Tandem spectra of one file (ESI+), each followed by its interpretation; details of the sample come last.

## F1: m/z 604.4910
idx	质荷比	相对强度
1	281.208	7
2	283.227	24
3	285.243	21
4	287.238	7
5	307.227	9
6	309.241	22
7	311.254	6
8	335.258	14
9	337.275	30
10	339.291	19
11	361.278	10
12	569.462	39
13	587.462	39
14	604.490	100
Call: Lipid: DG 34:5 (C37H62O5, [M+NH4]+). RT = 399 s.
Annotated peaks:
  604.490 C37H66NO5+ precursor
  339.291 C21H39O3+
  337.275 C21H37O3+
  335.258 C21H35O3+
  309.241 C19H33O3+
  307.227 C19H31O3+
  287.238 C20H31O+
  285.243 C17H33O3+
  283.227 C17H31O3+

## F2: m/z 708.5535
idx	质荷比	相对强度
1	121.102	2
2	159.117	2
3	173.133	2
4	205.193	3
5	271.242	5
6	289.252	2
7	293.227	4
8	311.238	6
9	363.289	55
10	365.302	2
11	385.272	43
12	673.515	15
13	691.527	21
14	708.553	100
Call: Fragments are those of a diacylglycerol. Mass fits DG 20:3_22:6, C45H70O5, as [M+NH4]+. RT = 451 s.
Annotated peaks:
  708.553 C45H74NO5+ precursor
  691.527 C45H71O5+ (loss of NH3)
  673.515 C45H69O4+ (loss of H2O + NH3)
  385.272 C25H37O3+
  363.289 C23H39O3+
  311.238 C22H31O+
  293.227 C22H29+
  289.252 C20H33O+
  271.242 C20H31+

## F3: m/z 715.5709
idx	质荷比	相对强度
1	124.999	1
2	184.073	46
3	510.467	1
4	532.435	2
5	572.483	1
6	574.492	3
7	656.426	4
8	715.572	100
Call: Level 3: SM 35:2;O2 | C40H79N2O6P | [M+H]+. RT = 344 s.
Annotated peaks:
  715.572 C40H80N2O6P+ precursor
  184.073 C5H15NO4P+

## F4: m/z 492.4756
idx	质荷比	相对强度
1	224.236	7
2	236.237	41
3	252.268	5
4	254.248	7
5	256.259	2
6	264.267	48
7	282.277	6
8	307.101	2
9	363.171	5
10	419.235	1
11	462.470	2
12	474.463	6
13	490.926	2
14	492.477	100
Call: The ion is C32H62NO2+. (p = 1.00). RT = 376 s.
Annotated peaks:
  492.477 C32H62NO2+ precursor
  282.277 C18H36NO+
  264.267 C18H34N+
  254.248 C16H32NO+
  252.268 C17H34N+
  236.237 C16H30N+
  224.236 C15H30N+

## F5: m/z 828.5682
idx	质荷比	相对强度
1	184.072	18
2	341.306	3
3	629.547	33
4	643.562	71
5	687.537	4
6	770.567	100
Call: Lipid: PS 39:3 (C45H82NO10P, [M+H]+). RT = 393 s.
Annotated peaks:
  770.567 C43H81NO8P+ (loss of C2H2O2)
  643.562 C42H75O4+
  629.547 C41H73O4+

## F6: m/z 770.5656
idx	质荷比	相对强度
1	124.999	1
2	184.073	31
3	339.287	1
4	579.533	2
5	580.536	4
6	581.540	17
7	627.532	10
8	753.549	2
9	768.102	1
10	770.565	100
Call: Precursor ion composition C43H81NO8P+; no structure assigned. RT = 377 s.
Annotated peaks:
  770.565 C43H81NO8P+ precursor
  627.532 C41H71O4+
  579.533 C37H71O4+
  184.073 C5H15NO4P+

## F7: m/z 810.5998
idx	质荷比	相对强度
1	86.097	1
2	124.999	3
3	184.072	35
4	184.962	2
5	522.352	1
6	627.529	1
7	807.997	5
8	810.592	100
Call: Lipid: PC 38:4 (C46H84NO8P, [M+H]+). Sum composition; the individual chains are not resolved. RT = 416 s.
Annotated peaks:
  810.592 C46H85NO8P+ precursor
  522.352 C26H53NO7P+
  184.072 C5H15NO4P+
  124.999 C2H6O4P+

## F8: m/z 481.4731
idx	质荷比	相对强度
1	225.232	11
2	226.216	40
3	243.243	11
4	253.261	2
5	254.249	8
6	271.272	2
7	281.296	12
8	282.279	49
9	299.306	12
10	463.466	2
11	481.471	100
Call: Likely formula C30H60N2O2 ([M+H]+, ion C30H61N2O2+). (p = 0.95). RT = 353 s.
Chance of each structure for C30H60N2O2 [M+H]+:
  CCCCCCCCCCCCCCCC(=O)NCCNC(=O)CCCCCCCCCCC (in silico) 18%
  not listed 82%
Annotated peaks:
  481.471 C30H61N2O2+ precursor
  299.306 C18H39N2O+
  282.279 C18H36NO+
  281.296 C18H37N2+
  254.249 C16H32NO+
  243.243 C14H31N2O+
  226.216 C14H28NO+
  225.232 C14H29N2+

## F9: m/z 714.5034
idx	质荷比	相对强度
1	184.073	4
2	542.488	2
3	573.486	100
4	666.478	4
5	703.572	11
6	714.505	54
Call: Lipid: PE 34:3 (C39H72NO8P, [M+H]+). RT = 358 s.
Annotated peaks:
  714.505 C39H73NO8P+ precursor
  573.486 C37H65O4+

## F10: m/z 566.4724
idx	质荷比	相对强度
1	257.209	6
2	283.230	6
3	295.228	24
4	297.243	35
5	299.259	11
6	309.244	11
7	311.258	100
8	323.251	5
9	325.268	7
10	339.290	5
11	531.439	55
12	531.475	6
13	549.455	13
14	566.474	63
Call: DG 31:3, C34H60O5, [M+NH4]+; diacylglycerol by its class-specific fragments. RT = 394 s.
Annotated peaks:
  566.474 C34H64NO5+ precursor
  549.455 C34H61O5+ (loss of NH3)
  531.439 C34H59O4+ (loss of H2O + NH3)
  339.290 C21H39O3+
  311.258 C19H35O3+
  309.244 C19H33O3+
  299.259 C18H35O3+
  297.243 C18H33O3+
  295.228 C18H31O3+

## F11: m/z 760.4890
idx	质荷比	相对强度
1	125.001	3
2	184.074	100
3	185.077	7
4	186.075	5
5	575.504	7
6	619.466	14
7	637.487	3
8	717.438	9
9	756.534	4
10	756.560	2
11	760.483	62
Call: The ion is C41H72NNaO8P+. Class: Glycerophospholipids. (p = 0.91). RT = 366 s

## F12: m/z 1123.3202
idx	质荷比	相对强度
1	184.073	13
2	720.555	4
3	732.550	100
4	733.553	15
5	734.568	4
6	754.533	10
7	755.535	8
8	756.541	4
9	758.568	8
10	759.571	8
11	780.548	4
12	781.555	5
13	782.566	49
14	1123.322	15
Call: Unassigned. RT = 380 s

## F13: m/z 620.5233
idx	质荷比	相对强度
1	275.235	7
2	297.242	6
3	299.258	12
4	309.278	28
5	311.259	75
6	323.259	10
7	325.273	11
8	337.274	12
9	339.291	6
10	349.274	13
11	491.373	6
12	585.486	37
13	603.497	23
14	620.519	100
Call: Lipid: DG 35:4 (C38H66O5, [M+NH4]+). RT = 431 s.
Annotated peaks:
  620.519 C38H70NO5+ precursor
  603.497 C38H67O5+ (loss of NH3)
  585.486 C38H65O4+ (loss of H2O + NH3)
  491.373 C30H51O5+
  349.274 C22H37O3+
  339.291 C21H39O3+
  337.274 C21H37O3+
  325.273 C20H37O3+
  323.259 C20H35O3+
  311.259 C19H35O3+
  309.278 C20H37O2+
  299.258 C18H35O3+
  297.242 C18H33O3+
  275.235 C19H31O+

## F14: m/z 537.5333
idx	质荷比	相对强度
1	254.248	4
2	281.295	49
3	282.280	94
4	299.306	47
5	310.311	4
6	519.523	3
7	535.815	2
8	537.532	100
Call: Likely formula C34H68N2O2 ([M+H]+, ion C34H69N2O2+). Class: Fatty Acyls. (p = 0.99). RT = 437 s.
Chance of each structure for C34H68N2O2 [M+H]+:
  N-[2-(hexadecanoylamino)ethyl]hexadecanamide, CCCCCCCCCCCCCCCC(=O)NCCNC(=O)CCCCCCCCCCCCCCC 56%
  CCCCCCCCCCCCCCCCCC(=O)NCCNC(=O)CCCCCCCCCCCCC (in silico) 4%
  not listed 40%
Annotated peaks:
  537.532 C34H69N2O2+ precursor
  310.311 C20H40NO+
  299.306 C18H39N2O+
  282.280 C18H36NO+
  281.295 C18H37N2+
  254.248 C16H32NO+

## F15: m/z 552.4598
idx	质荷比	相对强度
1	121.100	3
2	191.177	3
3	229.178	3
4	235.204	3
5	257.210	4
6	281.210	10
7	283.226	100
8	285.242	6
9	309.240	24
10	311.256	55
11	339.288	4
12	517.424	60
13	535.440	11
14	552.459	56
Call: Lipid: DG 30:3 (C33H58O5, [M+NH4]+). RT = 373 s.
Annotated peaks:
  552.459 C33H62NO5+ precursor
  517.424 C33H57O4+ (loss of H2O + NH3)
  311.256 C19H35O3+
  309.240 C19H33O3+
  285.242 C17H33O3+
  283.226 C17H31O3+
  281.210 C17H29O3+
  257.210 C15H29O3+

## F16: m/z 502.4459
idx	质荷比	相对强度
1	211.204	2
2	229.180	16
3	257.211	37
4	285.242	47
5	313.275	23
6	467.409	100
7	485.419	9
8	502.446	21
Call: Level 3: DG 26:0 | C29H56O5 | [M+NH4]+. RT = 371 s.
Annotated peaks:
  502.446 C29H60NO5+ precursor
  485.419 C29H57O5+ (loss of NH3)
  467.409 C29H55O4+ (loss of H2O + NH3)
  313.275 C19H37O3+
  285.242 C17H33O3+
  257.211 C15H29O3+
  229.180 C13H25O3+

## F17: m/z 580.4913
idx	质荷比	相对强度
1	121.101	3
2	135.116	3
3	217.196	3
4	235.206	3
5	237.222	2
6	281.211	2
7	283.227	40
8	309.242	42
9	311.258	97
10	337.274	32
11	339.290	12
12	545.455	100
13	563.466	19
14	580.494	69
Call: DG 32:3, C35H62O5, [M+NH4]+; diacylglycerol by its class-specific fragments. RT = 399 s.
Annotated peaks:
  580.494 C35H66NO5+ precursor
  563.466 C35H63O5+ (loss of NH3)
  545.455 C35H61O4+ (loss of H2O + NH3)
  339.290 C21H39O3+
  337.274 C21H37O3+
  311.258 C19H35O3+
  309.242 C19H33O3+
  283.227 C17H31O3+

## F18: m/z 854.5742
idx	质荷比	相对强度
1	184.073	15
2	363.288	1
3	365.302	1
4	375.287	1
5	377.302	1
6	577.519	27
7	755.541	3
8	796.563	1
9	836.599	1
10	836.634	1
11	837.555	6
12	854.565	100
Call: Precursor ion composition C43H85NO13P+; no structure assigned. RT = 344 s.
Annotated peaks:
  755.541 C39H80O11P+ (loss of C4H5NO2)
  577.519 C37H69O4+
  184.073 C5H15NO4P+

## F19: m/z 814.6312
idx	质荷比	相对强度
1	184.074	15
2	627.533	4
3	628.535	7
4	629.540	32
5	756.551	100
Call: Unknown. RT = 360 s

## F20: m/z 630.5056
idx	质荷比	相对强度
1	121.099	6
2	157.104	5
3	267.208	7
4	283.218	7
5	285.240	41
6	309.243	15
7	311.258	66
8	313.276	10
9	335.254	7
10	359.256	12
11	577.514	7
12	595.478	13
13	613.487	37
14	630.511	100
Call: DG 36:6, C39H64O5, [M+NH4]+; diacylglycerol by its class-specific fragments. RT = 409 s.
Annotated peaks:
  630.511 C39H68NO5+ precursor
  613.487 C39H65O5+ (loss of NH3)
  359.256 C23H35O3+
  313.276 C22H35N+•
  311.258 C19H35O3+
  309.243 C19H33O3+
  285.240 C17H33O3+

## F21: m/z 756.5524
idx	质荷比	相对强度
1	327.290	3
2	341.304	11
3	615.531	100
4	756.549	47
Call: The ion is C42H79NO8P+. Class: Glycerophospholipids. (p = 1.00). RT = 433 s.
Annotated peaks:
  756.549 C42H79NO8P+ precursor
  615.531 C40H71O4+
  341.304 C21H41O3+

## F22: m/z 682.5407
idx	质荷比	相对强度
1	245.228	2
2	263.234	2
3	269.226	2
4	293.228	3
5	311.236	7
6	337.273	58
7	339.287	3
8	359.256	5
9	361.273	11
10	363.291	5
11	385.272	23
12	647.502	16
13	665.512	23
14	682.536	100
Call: Level 3: DG 40:8 | C43H68O5 | [M+NH4]+. RT = 433 s.
Annotated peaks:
  682.536 C43H72NO5+ precursor
  665.512 C43H69O5+ (loss of NH3)
  647.502 C43H67O4+ (loss of H2O + NH3)
  385.272 C25H37O3+
  363.291 C23H39O3+
  361.273 C23H37O3+
  359.256 C23H35O3+
  339.287 C21H39O3+
  337.273 C21H37O3+
  311.236 C22H31O+
  293.228 C22H29+

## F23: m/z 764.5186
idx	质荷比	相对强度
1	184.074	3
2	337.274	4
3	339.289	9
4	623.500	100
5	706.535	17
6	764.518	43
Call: [M+H]+ of PE 38:6, C43H74NO8P (rule-based lipid annotation). RT = 370 s.
Annotated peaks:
  764.518 C43H75NO8P+ precursor
  339.289 C21H39O3+
  337.274 C21H37O3+

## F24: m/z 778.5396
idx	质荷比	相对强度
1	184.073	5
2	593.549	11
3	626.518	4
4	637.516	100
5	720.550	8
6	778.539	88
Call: Level 3: PE 39:6 | C44H76NO8P | [M+H]+. Sum composition; the individual chains are not resolved. RT = 394 s.
Annotated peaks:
  778.539 C44H77NO8P+ precursor
  593.549 C38H73O4+

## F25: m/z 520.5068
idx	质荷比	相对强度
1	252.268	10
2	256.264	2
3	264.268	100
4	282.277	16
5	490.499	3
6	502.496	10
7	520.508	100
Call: The ion is C34H66NO2+. Class: Sphingolipids. (p = 1.00). RT = 412 s.
Annotated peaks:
  520.508 C34H66NO2+ precursor
  502.496 C34H64NO+ (loss of H2O)
  282.277 C18H36NO+
  264.268 C18H34N+
  252.268 C17H34N+

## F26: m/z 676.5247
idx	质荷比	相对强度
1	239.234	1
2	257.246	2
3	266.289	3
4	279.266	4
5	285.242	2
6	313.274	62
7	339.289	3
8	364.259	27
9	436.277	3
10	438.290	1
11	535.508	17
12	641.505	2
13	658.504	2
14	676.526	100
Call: Level 3: C37H74NO7P | [M+H]+ | PE O-32:1 or isomer. Only the total of carbons and double bonds is known. Class: ether phosphatidylethanolamine. RT = 428 s.
Annotated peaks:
  676.526 C37H75NO7P+ precursor
  364.259 C18H39NO4P+
  313.274 C19H37O3+
  285.242 C17H33O3+
  257.246 C16H33O2+

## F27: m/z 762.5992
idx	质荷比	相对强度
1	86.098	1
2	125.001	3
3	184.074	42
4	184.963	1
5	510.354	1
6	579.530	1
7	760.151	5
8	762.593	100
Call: phosphatidylcholine; PC 34:0; C42H84NO8P; [M+H]+. Only the total of carbons and double bonds is known. RT = 446 s.
Annotated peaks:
  762.593 C42H85NO8P+ precursor
  184.074 C5H15NO4P+
  125.001 C2H6O4P+

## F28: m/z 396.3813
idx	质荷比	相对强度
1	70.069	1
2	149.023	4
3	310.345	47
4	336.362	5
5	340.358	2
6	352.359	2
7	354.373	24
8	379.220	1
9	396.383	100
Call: The ion is C25H50NO2+. (p = 0.96). RT = 391 s.
Annotated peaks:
  396.383 C25H50NO2+ precursor
  354.373 C23H48NO+ (loss of C2H2O)
  340.358 C22H46NO+ (loss of C3H4O)
  336.362 C23H46N+ (loss of C2H4O2)
  310.345 C21H44N+ (loss of C4H6O2)

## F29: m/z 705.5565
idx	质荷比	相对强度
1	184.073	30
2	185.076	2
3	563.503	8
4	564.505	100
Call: No annotation. RT = 401 s

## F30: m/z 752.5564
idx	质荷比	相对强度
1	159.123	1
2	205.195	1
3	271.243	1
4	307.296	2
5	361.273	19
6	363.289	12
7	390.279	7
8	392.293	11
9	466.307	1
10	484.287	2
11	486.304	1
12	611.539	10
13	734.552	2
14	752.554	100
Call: [M+H]+ of PE O-38:5, C43H78NO7P. (p = 0.94). RT = 438 s.
Annotated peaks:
  752.554 C43H79NO7P+ precursor
  734.552 C43H77NO6P+ (loss of H2O)
  611.539 C41H71O3+
  466.307 C26H45NO4P+
  363.289 C23H39O3+
  361.273 C23H37O3+
  271.243 C20H31+
  205.195 C15H25+

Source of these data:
Sample origin: Homo sapiens
Strain: Huh-7
Method: positive mode QTOF
Material: cultured liver cells
Title: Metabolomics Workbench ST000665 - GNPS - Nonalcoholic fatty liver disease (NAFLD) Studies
